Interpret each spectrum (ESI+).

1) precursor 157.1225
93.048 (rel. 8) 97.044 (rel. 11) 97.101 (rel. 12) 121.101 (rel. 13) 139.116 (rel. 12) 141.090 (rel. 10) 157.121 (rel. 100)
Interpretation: C9H17O2+; most likely C9H16O2 as [M+H]+. No structure assigned. Likely class: Lactones. Eluted at 4.4 min.
Peaks:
  97.101 C7H13+ (loss of C2H4O2)
  121.101 C9H13+ (loss of 2 H2O)
  141.090 C8H13O2+ (loss of CH4)
  157.121 precursor
Ranked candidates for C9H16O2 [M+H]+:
  Delta-nonalactone, CCCCC1CCCC(=O)O1: 44%
  -Nonanolactone, CCCCCC1CCC(=O)O1: 9%
  [(E)-4-methylhex-4-en-2-yl] acetate, CC=C(C)CC(C)OC(C)=O: 4%
  something else: 43%

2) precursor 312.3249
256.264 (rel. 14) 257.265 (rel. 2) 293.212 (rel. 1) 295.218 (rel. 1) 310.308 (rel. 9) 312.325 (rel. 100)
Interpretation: Composition C20H42NO+; not identified further. Eluted at 8.0 min.
Peaks:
  256.264 C16H34NO+ (loss of C4H8)
  312.325 precursor
Ranked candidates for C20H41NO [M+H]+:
  N-tert-butylhexadecanamide, CCCCCCCCCCCCCCCC(=O)NC(C)(C)C: 10%
  Palmitamide, N-isobutyl-, CCCCCCCCCCCCCCCC(=O)NCC(C)C: 3%
  something else: 87%

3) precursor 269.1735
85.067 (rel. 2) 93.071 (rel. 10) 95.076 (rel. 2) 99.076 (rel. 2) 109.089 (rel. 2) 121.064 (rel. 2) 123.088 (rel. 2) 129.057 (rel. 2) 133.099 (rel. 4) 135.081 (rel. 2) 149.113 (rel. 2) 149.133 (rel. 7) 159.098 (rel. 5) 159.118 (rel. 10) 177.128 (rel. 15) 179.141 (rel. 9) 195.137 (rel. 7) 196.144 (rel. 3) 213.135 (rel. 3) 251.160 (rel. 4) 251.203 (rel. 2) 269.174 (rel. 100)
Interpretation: Composition C15H25O4+; not identified further. Eluted at 3.9 min.
Peaks:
  93.071 C7H9+
  121.064 C8H9O+
  135.081 C9H11O+
  149.133 C11H17+
  159.118 C12H15+
  177.128 C12H17O+ (loss of C3H8O3)
  195.137 C12H19O2+ (loss of C3H6O2)
  269.174 precursor

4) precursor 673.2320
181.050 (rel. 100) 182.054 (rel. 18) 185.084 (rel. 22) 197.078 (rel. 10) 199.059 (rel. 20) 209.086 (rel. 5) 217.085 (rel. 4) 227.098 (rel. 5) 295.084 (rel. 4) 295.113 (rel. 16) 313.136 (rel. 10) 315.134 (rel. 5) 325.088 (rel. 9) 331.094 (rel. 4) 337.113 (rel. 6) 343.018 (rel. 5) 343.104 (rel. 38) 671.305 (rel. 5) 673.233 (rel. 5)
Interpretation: C30H41O17+; most likely C30H40O17 as [M+H]+. No structure assigned. Likely class: Tannins. Eluted at 3.1 min.
Peaks:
  181.050 C9H9O4+
  199.059 C9H11O5+
  217.085 C13H13O3+
  295.084 C14H15O7+
  295.113 C22H15O+
  325.088 C22H13O3+
  331.094 C21H15O4+
  337.113 C13H21O10+
  343.018 C9H11O14+
  343.104 C15H19O9+
  673.233 precursor

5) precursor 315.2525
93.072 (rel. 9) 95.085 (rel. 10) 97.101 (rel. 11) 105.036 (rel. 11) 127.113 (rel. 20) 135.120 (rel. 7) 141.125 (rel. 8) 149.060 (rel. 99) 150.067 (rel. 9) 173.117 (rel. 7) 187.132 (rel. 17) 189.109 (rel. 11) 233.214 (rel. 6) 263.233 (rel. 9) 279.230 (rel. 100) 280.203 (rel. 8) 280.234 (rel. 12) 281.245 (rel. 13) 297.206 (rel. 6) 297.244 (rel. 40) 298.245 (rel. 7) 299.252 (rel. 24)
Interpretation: C18H35O4+; most likely C18H34O4 as [M+H]+. No structure assigned. Eluted at 5.6 min.
Peaks:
  95.085 C7H11+
  97.101 C7H13+
  127.113 C8H15O+
  173.117 C9H17O3+
  187.132 C10H19O3+
  279.230 C18H31O2+ (loss of 2 H2O)
  297.244 C18H33O3+ (loss of H2O)

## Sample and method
Sample origin: Homo sapiens
MS platform: maXis
Extract: 80% methanol
Method: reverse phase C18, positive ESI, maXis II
Treatment: decomposition of donor body outdoors
Clinical group: deceased
Material: skin swab
Project: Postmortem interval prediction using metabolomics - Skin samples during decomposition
